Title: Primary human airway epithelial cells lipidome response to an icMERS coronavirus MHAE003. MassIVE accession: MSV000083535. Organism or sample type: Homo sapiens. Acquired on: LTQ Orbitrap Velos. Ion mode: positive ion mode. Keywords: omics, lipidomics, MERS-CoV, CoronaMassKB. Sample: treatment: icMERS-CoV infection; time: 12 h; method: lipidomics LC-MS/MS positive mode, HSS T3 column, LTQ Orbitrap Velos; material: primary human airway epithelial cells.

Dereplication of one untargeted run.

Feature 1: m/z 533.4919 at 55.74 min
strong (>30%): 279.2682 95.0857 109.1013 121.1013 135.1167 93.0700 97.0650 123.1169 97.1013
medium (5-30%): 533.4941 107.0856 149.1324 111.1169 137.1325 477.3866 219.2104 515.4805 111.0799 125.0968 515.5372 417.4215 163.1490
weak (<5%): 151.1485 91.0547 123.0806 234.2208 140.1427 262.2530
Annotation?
Ion formula C35H65O3+; adduct and structure open.
Peak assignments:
  91.0547 = C7H7+
  93.0700 = C7H9+
  95.0857 = C7H11+
  97.0650 = C6H9O+
  97.1013 = C7H13+
  107.0856 = C8H11+
  109.1013 = C8H13+
  111.0799 = C7H11O+
  111.1169 = C8H15+
  121.1013 = C9H13+
  123.0806 = C8H11O+
  123.1169 = C9H15+
  125.0968 = C8H13O+
  135.1167 = C10H15+
  137.1325 = C10H17+
  149.1324 = C11H17+
  151.1485 = C11H19+
  163.1490 = C12H19+
  219.2104 = C16H27+
  279.2682 = C19H35O+
  515.4805 = C35H63O2+ (H2O lost)
  533.4941 = C35H65O3+ precursor

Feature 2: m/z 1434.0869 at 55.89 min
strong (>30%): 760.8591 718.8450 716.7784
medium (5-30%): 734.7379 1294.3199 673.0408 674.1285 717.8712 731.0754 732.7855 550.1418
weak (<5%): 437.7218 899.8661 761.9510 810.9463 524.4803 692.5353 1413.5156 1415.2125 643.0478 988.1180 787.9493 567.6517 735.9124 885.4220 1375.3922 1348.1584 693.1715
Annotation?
Unassigned.

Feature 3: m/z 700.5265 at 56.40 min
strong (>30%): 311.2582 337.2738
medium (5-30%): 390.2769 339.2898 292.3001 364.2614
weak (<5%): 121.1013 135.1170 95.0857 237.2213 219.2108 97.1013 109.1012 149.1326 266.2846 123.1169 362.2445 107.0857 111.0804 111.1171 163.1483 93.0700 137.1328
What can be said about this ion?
Likely formula C39H74NO7P ([M+H]+, ion C39H75NO7P+). Class: Glycerophospholipids.
Peak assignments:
  121.1013 = C9H13+
  135.1170 = C10H15+
  292.3001 = C20H38N+
  311.2582 = C19H35O3+
  337.2738 = C21H37O3+
  339.2898 = C21H39O3+
  390.2769 = C20H41NO4P+

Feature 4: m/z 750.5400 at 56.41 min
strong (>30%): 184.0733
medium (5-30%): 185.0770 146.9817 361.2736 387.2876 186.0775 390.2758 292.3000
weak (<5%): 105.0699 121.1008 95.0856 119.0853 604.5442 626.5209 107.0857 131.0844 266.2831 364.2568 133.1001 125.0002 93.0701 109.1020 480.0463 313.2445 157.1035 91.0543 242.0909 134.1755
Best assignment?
Ion formula C43H77NO7P+; adduct and structure open. Class: Glycerophospholipids.
Peak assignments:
  105.0699 = C8H9+
  184.0733 = C5H15NO4P+
  292.3000 = C20H38N+
  361.2736 = C23H37O3+
  387.2876 = C25H39O3+
  390.2758 = C20H41NO4P+

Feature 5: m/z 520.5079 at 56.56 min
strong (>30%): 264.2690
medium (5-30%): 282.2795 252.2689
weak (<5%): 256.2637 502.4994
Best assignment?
Fragments are those of a ceramide. Mass fits Cer 18:1;O2/16:0, C34H67NO3, as [M+H-H2O]+.
Peak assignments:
  252.2689 = C17H34N+
  264.2690 = C18H34N+
  282.2795 = C18H36NO+

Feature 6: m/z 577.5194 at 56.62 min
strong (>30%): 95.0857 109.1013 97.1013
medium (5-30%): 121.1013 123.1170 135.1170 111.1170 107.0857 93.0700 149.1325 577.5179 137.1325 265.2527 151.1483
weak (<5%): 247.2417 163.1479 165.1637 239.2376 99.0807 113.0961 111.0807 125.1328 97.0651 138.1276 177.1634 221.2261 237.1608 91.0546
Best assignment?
Ion formula C37H69O4+; adduct and structure open. Class: Glycerolipids.
Peak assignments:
  93.0700 = C7H9+
  95.0857 = C7H11+
  97.1013 = C7H13+
  107.0857 = C8H11+
  109.1013 = C8H13+
  111.1170 = C8H15+
  121.1013 = C9H13+
  123.1170 = C9H15+
  135.1170 = C10H15+
  137.1325 = C10H17+
  149.1325 = C11H17+
  151.1483 = C11H19+
  247.2417 = C18H31+
  265.2527 = C18H33O+
  577.5179 = C37H69O4+ precursor

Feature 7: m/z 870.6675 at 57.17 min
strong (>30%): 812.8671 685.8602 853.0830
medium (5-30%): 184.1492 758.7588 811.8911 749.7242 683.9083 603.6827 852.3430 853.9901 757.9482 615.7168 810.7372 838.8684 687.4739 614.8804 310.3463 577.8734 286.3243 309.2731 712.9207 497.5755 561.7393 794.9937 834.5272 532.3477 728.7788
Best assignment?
Unassigned.

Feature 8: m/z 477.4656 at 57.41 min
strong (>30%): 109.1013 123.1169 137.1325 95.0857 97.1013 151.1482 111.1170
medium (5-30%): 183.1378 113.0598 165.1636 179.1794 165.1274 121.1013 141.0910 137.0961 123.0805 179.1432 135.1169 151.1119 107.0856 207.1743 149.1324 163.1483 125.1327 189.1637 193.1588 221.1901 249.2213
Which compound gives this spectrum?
Ion formula C32H61O2+; adduct and structure open.
Peak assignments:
  95.0857 = C7H11+
  97.1013 = C7H13+
  107.0856 = C8H11+
  109.1013 = C8H13+
  111.1170 = C8H15+
  113.0598 = C6H9O2+
  121.1013 = C9H13+
  123.0805 = C8H11O+
  123.1169 = C9H15+
  125.1327 = C9H17+
  135.1169 = C10H15+
  137.0961 = C9H13O+
  137.1325 = C10H17+
  141.0910 = C8H13O2+
  149.1324 = C11H17+
  151.1119 = C10H15O+
  151.1482 = C11H19+
  163.1483 = C12H19+
  165.1274 = C11H17O+
  165.1636 = C12H21+
  179.1432 = C12H19O+
  179.1794 = C13H23+
  183.1378 = C11H19O2+
  189.1637 = C14H21+
  193.1588 = C13H21O+
  207.1743 = C14H23O+
  221.1901 = C15H25O+
  249.2213 = C17H29O+

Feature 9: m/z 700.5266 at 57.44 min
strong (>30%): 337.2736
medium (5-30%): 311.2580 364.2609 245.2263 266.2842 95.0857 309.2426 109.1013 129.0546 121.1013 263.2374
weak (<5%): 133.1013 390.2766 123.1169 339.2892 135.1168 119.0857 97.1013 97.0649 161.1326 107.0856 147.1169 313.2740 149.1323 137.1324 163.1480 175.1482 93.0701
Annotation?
C39H74NO7P, [M+H]+: PE O-34:3 or an isomer (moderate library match). Class: ether phosphatidylethanolamine.
Peak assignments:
  93.0701 = C7H9+
  95.0857 = C7H11+
  97.1013 = C7H13+
  107.0856 = C8H11+
  109.1013 = C8H13+
  119.0857 = C9H11+
  121.1013 = C9H13+
  123.1169 = C9H15+
  133.1013 = C10H13+
  135.1168 = C10H15+
  137.1324 = C10H17+
  147.1169 = C11H15+
  149.1323 = C11H17+
  161.1326 = C12H17+
  163.1480 = C12H19+
  175.1482 = C13H19+
  245.2263 = C18H29+
  263.2374 = C18H31O+
  266.2842 = C18H36N+
  313.2740 = C19H37O3+
  337.2736 = C21H37O3+
  364.2609 = C18H39NO4P+

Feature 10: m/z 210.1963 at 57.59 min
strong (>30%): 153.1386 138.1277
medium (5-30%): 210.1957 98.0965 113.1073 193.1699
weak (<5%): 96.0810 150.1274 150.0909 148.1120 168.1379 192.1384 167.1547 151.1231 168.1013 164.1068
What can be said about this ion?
Likely formula C12H23N3 ([M+H]+, ion C12H24N3+).
Peak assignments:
  98.0965 = C6H12N+
  113.1073 = C6H13N2+ (C6H11N lost)
  138.1277 = C9H16N+ (C3H8N2 lost)
  153.1386 = C9H17N2+ (C3H7N lost)
  193.1699 = C12H21N2+ (NH3 lost)
  210.1957 = C12H24N3+ precursor

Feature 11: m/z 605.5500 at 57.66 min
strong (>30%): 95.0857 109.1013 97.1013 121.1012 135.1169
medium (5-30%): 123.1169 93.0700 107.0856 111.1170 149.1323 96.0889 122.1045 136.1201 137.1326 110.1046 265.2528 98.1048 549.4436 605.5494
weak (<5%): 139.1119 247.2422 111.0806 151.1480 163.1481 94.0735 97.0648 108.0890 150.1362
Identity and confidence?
Ion formula C39H73O4+; adduct and structure open. Class: Glycerolipids.
Peak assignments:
  93.0700 = C7H9+
  95.0857 = C7H11+
  97.0648 = C6H9O+
  97.1013 = C7H13+
  107.0856 = C8H11+
  109.1013 = C8H13+
  111.0806 = C7H11O+
  111.1170 = C8H15+
  121.1012 = C9H13+
  123.1169 = C9H15+
  135.1169 = C10H15+
  137.1326 = C10H17+
  139.1119 = C9H15O+
  149.1323 = C11H17+
  151.1480 = C11H19+
  163.1481 = C12H19+
  247.2422 = C18H31+
  265.2528 = C18H33O+
  605.5494 = C39H73O4+ precursor

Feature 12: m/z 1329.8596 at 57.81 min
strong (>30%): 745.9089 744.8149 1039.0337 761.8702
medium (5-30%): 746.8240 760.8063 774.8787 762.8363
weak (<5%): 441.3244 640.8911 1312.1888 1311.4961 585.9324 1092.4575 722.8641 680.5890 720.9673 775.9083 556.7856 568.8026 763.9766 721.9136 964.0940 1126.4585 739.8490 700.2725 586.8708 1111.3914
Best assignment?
No annotation.

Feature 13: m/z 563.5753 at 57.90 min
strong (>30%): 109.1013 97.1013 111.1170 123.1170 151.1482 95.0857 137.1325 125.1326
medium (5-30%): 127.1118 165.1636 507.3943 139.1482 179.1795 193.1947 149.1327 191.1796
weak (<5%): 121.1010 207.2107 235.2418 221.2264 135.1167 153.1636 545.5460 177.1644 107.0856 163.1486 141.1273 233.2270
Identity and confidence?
Likely formula C38H74O2 ([M+H]+, ion C38H75O2+).
Peak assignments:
  95.0857 = C7H11+
  97.1013 = C7H13+
  109.1013 = C8H13+
  111.1170 = C8H15+
  121.1010 = C9H13+
  123.1170 = C9H15+
  125.1326 = C9H17+
  127.1118 = C8H15O+
  137.1325 = C10H17+
  139.1482 = C10H19+
  149.1327 = C11H17+
  151.1482 = C11H19+
  165.1636 = C12H21+
  179.1795 = C13H23+
  191.1796 = C14H23+
  193.1947 = C14H25+

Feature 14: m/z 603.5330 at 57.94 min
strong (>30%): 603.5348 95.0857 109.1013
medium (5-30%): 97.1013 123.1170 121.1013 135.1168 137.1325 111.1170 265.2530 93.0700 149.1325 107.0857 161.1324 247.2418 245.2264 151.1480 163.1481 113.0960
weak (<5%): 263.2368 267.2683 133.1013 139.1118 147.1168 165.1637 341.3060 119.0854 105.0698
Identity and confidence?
Likely formula C39H72O5 ([M+H-H2O]+, ion C39H71O4+). Class: Glycerolipids.
Peak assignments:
  93.0700 = C7H9+
  95.0857 = C7H11+
  97.1013 = C7H13+
  105.0698 = C8H9+
  107.0857 = C8H11+
  109.1013 = C8H13+
  111.1170 = C8H15+
  113.0960 = C7H13O+
  119.0854 = C9H11+
  121.1013 = C9H13+
  123.1170 = C9H15+
  133.1013 = C10H13+
  135.1168 = C10H15+
  137.1325 = C10H17+
  139.1118 = C9H15O+
  147.1168 = C11H15+
  149.1325 = C11H17+
  151.1480 = C11H19+
  161.1324 = C12H17+
  163.1481 = C12H19+
  165.1637 = C12H21+
  245.2264 = C18H29+
  247.2418 = C18H31+
  263.2368 = C18H31O+
  265.2530 = C18H33O+
  267.2683 = C18H35O+
  341.3060 = C21H41O3+
  603.5348 = C39H71O4+ precursor

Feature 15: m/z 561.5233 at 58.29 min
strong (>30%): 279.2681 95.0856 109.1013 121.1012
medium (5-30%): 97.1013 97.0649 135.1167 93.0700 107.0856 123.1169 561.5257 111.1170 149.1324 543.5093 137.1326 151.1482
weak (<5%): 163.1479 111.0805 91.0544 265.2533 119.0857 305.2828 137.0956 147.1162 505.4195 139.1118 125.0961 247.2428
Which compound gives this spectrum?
Likely formula C37H68O3 ([M+H]+, ion C37H69O3+).
Peak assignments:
  91.0544 = C7H7+
  93.0700 = C7H9+
  95.0856 = C7H11+
  97.0649 = C6H9O+
  97.1013 = C7H13+
  107.0856 = C8H11+
  109.1013 = C8H13+
  111.0805 = C7H11O+
  111.1170 = C8H15+
  119.0857 = C9H11+
  121.1012 = C9H13+
  123.1169 = C9H15+
  135.1167 = C10H15+
  137.1326 = C10H17+
  149.1324 = C11H17+
  151.1482 = C11H19+
  163.1479 = C12H19+
  265.2533 = C18H33O+
  279.2681 = C19H35O+
  561.5257 = C37H69O3+ precursor

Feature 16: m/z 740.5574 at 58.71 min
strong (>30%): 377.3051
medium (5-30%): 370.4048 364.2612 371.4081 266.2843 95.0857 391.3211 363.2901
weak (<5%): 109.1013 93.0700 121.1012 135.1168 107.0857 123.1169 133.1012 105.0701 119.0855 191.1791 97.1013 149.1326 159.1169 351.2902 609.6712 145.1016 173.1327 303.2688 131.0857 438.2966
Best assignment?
Ion formula C42H79NO7P+; adduct and structure open. Class: Glycerophospholipids.
Peak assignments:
  95.0857 = C7H11+
  266.2843 = C18H36N+
  363.2901 = C23H39O3+
  364.2612 = C18H39NO4P+
  370.4048 = C24H52NO+
  377.3051 = C24H41O3+
  391.3211 = C25H43O3+

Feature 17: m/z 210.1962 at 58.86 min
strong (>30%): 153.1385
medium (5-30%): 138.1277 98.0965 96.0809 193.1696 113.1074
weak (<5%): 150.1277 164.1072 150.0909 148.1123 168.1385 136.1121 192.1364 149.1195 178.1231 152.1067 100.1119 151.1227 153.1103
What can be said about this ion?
Likely formula C12H23N3 ([M+H]+, ion C12H24N3+).
Peak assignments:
  96.0809 = C6H10N+
  98.0965 = C6H12N+
  113.1074 = C6H13N2+ (C6H11N lost)
  138.1277 = C9H16N+ (C3H8N2 lost)
  153.1385 = C9H17N2+ (C3H7N lost)
  193.1696 = C12H21N2+ (NH3 lost)

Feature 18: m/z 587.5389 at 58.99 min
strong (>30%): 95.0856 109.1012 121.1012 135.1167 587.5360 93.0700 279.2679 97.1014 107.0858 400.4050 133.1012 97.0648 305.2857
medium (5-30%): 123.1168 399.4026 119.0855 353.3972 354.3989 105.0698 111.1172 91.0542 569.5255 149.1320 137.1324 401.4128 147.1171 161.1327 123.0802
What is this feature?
Ion formula probably C39H71O3+.
Peak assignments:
  91.0542 = C7H7+
  93.0700 = C7H9+
  95.0856 = C7H11+
  97.0648 = C6H9O+
  97.1014 = C7H13+
  105.0698 = C8H9+
  107.0858 = C8H11+
  109.1012 = C8H13+
  111.1172 = C8H15+
  119.0855 = C9H11+
  121.1012 = C9H13+
  123.0802 = C8H11O+
  123.1168 = C9H15+
  133.1012 = C10H13+
  135.1167 = C10H15+
  137.1324 = C10H17+
  147.1171 = C11H15+
  149.1320 = C11H17+
  161.1327 = C12H17+
  279.2679 = C19H35O+
  305.2857 = C21H37O+
  400.4050 = C29H52+•
  401.4128 = C29H53+
  587.5360 = C39H71O3+ precursor

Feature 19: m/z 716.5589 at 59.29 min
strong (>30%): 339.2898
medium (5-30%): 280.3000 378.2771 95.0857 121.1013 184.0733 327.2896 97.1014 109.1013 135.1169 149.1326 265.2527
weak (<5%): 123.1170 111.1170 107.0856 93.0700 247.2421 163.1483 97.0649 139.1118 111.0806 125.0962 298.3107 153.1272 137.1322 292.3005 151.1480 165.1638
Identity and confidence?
Likely formula C40H78NO7P ([M+H]+, ion C40H79NO7P+). Class: Glycerophospholipids.
Peak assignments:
  95.0857 = C7H11+
  97.1014 = C7H13+
  109.1013 = C8H13+
  111.1170 = C8H15+
  121.1013 = C9H13+
  123.1170 = C9H15+
  135.1169 = C10H15+
  149.1326 = C11H17+
  184.0733 = C5H15NO4P+
  265.2527 = C18H33O+
  280.3000 = C19H38N+
  327.2896 = C20H39O3+
  339.2898 = C21H39O3+

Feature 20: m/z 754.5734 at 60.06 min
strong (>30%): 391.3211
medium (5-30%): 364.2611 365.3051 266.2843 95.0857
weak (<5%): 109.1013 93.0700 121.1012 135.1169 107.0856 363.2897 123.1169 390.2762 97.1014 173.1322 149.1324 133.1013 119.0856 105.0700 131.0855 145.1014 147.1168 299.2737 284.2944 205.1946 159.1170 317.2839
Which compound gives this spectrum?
Ion formula C43H81NO7P+; adduct and structure open. Class: Glycerophospholipids.
Peak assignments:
  95.0857 = C7H11+
  109.1013 = C8H13+
  266.2843 = C18H36N+
  364.2611 = C18H39NO4P+
  365.3051 = C23H41O3+
  391.3211 = C25H43O3+

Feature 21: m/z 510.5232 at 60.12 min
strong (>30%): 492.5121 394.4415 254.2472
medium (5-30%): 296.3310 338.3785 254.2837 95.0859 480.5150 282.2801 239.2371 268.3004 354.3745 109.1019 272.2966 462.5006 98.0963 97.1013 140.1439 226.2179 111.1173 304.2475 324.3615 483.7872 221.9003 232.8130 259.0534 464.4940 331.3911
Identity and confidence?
Likely formula C33H67NO2 ([M+H]+, ion C33H68NO2+).
Peak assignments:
  95.0859 = C7H11+
  97.1013 = C7H13+
  98.0963 = C6H12N+
  109.1019 = C8H13+
  111.1173 = C8H15+
  140.1439 = C9H18N+
  226.2179 = C14H28NO+
  239.2371 = C16H31O+
  254.2472 = C16H32NO+
  254.2837 = C17H36N+
  268.3004 = C18H38N+
  272.2966 = C17H38NO+
  282.2801 = C18H36NO+
  296.3310 = C20H42N+
  324.3615 = C22H46N+
  338.3785 = C23H48N+
  354.3745 = C23H48NO+
  394.4415 = C27H56N+
  480.5150 = C32H66NO+ (CH2O lost)
  492.5121 = C33H66NO+ (H2O lost)

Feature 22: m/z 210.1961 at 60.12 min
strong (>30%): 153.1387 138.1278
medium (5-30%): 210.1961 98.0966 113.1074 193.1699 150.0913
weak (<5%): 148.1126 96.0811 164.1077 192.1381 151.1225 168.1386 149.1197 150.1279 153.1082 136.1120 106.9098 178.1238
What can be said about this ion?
Likely formula C12H23N3 ([M+H]+, ion C12H24N3+).
Peak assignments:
  96.0811 = C6H10N+
  98.0966 = C6H12N+
  113.1074 = C6H13N2+ (C6H11N lost)
  138.1278 = C9H16N+ (C3H8N2 lost)
  153.1387 = C9H17N2+ (C3H7N lost)
  193.1699 = C12H21N2+ (NH3 lost)
  210.1961 = C12H24N3+ precursor
